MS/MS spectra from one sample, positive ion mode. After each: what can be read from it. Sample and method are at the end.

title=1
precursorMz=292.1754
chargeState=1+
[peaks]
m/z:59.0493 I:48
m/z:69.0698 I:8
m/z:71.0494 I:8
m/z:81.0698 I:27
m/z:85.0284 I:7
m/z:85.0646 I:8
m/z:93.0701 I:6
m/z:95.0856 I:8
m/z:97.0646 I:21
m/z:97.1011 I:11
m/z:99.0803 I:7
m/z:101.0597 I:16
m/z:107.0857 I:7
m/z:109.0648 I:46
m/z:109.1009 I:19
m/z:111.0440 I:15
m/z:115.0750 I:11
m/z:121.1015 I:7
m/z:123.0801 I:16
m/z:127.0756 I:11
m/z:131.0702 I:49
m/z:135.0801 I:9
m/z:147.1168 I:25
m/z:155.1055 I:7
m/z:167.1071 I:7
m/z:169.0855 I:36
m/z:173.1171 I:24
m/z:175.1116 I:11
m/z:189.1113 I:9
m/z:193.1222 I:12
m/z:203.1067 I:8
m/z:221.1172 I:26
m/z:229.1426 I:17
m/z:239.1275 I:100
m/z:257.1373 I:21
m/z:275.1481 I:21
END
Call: C13H26NO6+; most likely C13H22O6 as [M+NH4]+. No structure assigned. Estimated probability 0.83. RT = 4.3 min.
Peaks: 275.1481 = C13H23O6+ loss of NH3; 257.1373 = C13H21O5+ loss of H2O + NH3; 239.1275 = C13H19O4+ loss of 2 H2O + NH3; 229.1426 = C12H21O4+ loss of CH5NO2; 221.1172 = C13H17O3+ loss of H9NO3; 203.1067 = C13H15O2+ loss of H11NO4; 193.1222 = C12H17O2+ loss of CH9NO4; 189.1113 = C9H17O4+ loss of C4H9NO2; 175.1116 = C12H15O+ loss of CH11NO5; 173.1171 = C9H17O3+ loss of C4H9NO3; 167.1071 = C10H15O2+ loss of C3H11NO4; 155.1055 = C9H15O2+ loss of C4H11NO4; 147.1168 = C11H15+ loss of C2H11NO6; 135.0801 = C9H11O+ loss of C4H15NO5; 131.0702 = C6H11O3+ loss of C7H15NO3; 127.0756 = C7H11O2+ loss of C6H15NO4; 123.0801 = C8H11O+ loss of C5H15NO5; 121.1015 = C9H13+ loss of C4H13NO6; 115.0750 = C6H11O2+ loss of C7H15NO4; 111.0440 = C6H7O2+ loss of C7H19NO4; 109.1009 = C8H13+ loss of C5H13NO6; 109.0648 = C7H9O+ loss of C6H17NO5; 107.0857 = C8H11+ loss of C5H15NO6; 101.0597 = C5H9O2+ loss of C8H17NO4; 99.0803 = C6H11O+ loss of C7H15NO5; 97.1011 = C7H13+ loss of C6H13NO6; 97.0646 = C6H9O+ loss of C7H17NO5; 95.0856 = C7H11+ loss of C6H15NO6; 93.0701 = C7H9+ loss of C6H17NO6; 85.0646 = C5H9O+; 85.0284 = C4H5O2+; 81.0698 = C6H9+; 71.0494 = C4H7O+; 69.0698 = C5H9+; 59.0493 = C3H7O+

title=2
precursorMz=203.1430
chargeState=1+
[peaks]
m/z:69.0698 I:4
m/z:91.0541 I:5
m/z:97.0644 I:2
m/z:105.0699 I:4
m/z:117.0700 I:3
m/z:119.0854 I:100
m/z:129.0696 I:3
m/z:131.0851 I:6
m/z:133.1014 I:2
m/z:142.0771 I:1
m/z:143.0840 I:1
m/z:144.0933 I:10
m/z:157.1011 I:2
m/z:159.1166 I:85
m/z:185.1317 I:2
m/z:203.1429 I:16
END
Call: Ion formula C14H19O+; adduct and structure open. Estimated probability 0.99. RT = 4.3 min.
Peaks: 203.1429 = precursor; 159.1166 = C12H15+ loss of C2H4O; 144.0933 = C11H12+•; 131.0851 = C10H11+ loss of C4H8O; 119.0854 = C9H11+ loss of C5H8O; 91.0541 = C7H7+ loss of C7H12O

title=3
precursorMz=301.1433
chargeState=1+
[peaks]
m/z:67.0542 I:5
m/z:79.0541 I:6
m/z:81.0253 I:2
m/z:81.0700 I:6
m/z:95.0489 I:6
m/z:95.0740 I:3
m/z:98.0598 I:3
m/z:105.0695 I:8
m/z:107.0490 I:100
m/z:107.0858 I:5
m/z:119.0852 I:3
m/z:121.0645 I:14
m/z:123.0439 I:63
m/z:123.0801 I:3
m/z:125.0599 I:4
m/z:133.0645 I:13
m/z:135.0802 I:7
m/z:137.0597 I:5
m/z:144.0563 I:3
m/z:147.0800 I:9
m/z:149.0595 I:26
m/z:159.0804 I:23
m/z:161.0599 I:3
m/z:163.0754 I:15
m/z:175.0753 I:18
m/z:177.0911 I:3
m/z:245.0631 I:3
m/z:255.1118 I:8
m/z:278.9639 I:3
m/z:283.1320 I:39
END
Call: Ion formula C18H21O4+; adduct and structure open. Estimated probability 1.00. RT = 4.3 min.
Ranked candidates: 5% Oc1cccc(CC2COCC2Cc2cc(O)cc(O)c2)c1 as [M+H]+ (in silico); 5% 4-Hydroxyenterodiol, OCC(Cc1cccc(O)c1)C(CO)Cc1ccc(O)c(O)c1 as [M+H-H2O]+; 90% not listed
Peaks: 283.1320 = C18H19O3+ loss of H2O; 175.0753 = C11H11O2+ loss of C7H10O2; 163.0754 = C10H11O2+ loss of C8H10O2; 159.0804 = C11H11O+ loss of C7H10O3; 149.0595 = C9H9O2+ loss of C9H12O2; 147.0800 = C10H11O+ loss of C8H10O3; 137.0597 = C8H9O2+ loss of C10H12O2; 135.0802 = C9H11O+ loss of C9H10O3; 133.0645 = C9H9O+ loss of C9H12O3; 123.0439 = C7H7O2+ loss of C11H14O2; 121.0645 = C8H9O+ loss of C10H12O3; 107.0858 = C8H11+ loss of C10H10O4; 107.0490 = C7H7O+ loss of C11H14O3; 105.0695 = C8H9+ loss of C10H12O4; 95.0489 = C6H7O+; 81.0700 = C6H9+; 79.0541 = C6H7+; 67.0542 = C5H7+

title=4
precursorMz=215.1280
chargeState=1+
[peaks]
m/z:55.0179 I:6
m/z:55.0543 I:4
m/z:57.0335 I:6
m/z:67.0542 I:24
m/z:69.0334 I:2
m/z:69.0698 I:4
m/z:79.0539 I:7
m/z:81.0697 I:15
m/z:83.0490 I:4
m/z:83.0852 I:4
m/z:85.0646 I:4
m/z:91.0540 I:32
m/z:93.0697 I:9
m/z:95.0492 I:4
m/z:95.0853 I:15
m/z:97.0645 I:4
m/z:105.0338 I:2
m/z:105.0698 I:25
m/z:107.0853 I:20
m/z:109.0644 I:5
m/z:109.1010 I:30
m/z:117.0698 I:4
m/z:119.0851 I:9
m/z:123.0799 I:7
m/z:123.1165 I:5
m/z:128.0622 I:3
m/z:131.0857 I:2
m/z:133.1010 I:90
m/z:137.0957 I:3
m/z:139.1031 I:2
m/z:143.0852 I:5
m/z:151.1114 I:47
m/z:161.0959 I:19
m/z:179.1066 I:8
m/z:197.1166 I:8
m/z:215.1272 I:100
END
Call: Ion formula C11H19O4+; adduct and structure open. Estimated probability 1.00. RT = 4.3 min.
Peaks: 215.1272 = precursor; 197.1166 = C11H17O3+ loss of H2O; 179.1066 = C11H15O2+ loss of 2 H2O; 161.0959 = C11H13O+ loss of 3 H2O; 151.1114 = C10H15O+ loss of CH2O2 + H2O; 143.0852 = C11H11+ loss of H8O4; 133.1010 = C10H13+ loss of CH6O4; 123.1165 = C9H15+ loss of C2H4O4; 123.0799 = C8H11O+ loss of C3H8O3; 119.0851 = C9H11+ loss of C2H8O4; 117.0698 = C9H9+ loss of C2H10O4; 109.1010 = C8H13+ loss of C3H6O4; 109.0644 = C7H9O+ loss of C4H10O3; 107.0853 = C8H11+ loss of C3H8O4; 105.0698 = C8H9+ loss of C3H10O4; 97.0645 = C6H9O+ loss of C5H10O3; 95.0853 = C7H11+ loss of C4H8O4; 95.0492 = C6H7O+ loss of C5H12O3; 93.0697 = C7H9+ loss of C4H10O4; 91.0540 = C7H7+ loss of C4H12O4; 85.0646 = C5H9O+ loss of C6H10O3; 83.0852 = C6H11+ loss of C5H8O4; 83.0490 = C5H7O+ loss of C6H12O3; 81.0697 = C6H9+ loss of C5H10O4; 79.0539 = C6H7+ loss of C5H12O4; 69.0698 = C5H9+ loss of C6H10O4; 67.0542 = C5H7+ loss of C6H12O4; 57.0335 = C3H5O+ loss of C8H14O3; 55.0543 = C4H7+ loss of C7H12O4; 55.0179 = C3H3O+ loss of C8H16O3

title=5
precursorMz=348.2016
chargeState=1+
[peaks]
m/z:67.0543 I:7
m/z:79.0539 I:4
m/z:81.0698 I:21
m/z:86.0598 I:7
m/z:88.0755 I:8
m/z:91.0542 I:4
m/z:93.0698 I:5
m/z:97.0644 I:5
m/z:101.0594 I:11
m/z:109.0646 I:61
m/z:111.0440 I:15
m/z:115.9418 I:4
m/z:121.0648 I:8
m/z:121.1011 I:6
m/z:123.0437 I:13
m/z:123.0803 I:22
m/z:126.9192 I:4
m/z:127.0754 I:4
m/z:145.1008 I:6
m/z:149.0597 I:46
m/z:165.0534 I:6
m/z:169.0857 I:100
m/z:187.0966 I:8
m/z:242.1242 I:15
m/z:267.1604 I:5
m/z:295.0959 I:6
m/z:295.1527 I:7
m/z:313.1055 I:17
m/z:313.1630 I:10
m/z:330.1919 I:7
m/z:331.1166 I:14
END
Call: C16H30NO7+; most likely C16H26O7 as [M+NH4]+. No structure assigned. Estimated probability 0.70. RT = 4.2 min.
Peaks: 330.1919 = C16H28NO6+ loss of H2O; 313.1630 = C16H25O6+ loss of H2O + NH3; 295.1527 = C16H23O5+ loss of 2 H2O + NH3; 242.1242 = C8H20NO7+ loss of C8H10; 187.0966 = C9H15O4+ loss of C7H15NO3; 169.0857 = C9H13O3+ loss of C7H17NO4; 165.0534 = C9H9O3+ loss of C7H21NO4; 149.0597 = C9H9O2+ loss of C7H21NO5; 145.1008 = C11H13+; 127.0754 = C7H11O2+; 123.0803 = C8H11O+; 123.0437 = C7H7O2+; 121.1011 = C9H13+; 121.0648 = C8H9O+; 111.0440 = C6H7O2+; 109.0646 = C7H9O+; 101.0594 = C5H9O2+; 97.0644 = C6H9O+; 93.0698 = C7H9+; 91.0542 = C7H7+; 81.0698 = C6H9+; 67.0543 = C5H7+

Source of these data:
Sample origin: Mus musculus
Mass spectrometer: Q Exactive
Title: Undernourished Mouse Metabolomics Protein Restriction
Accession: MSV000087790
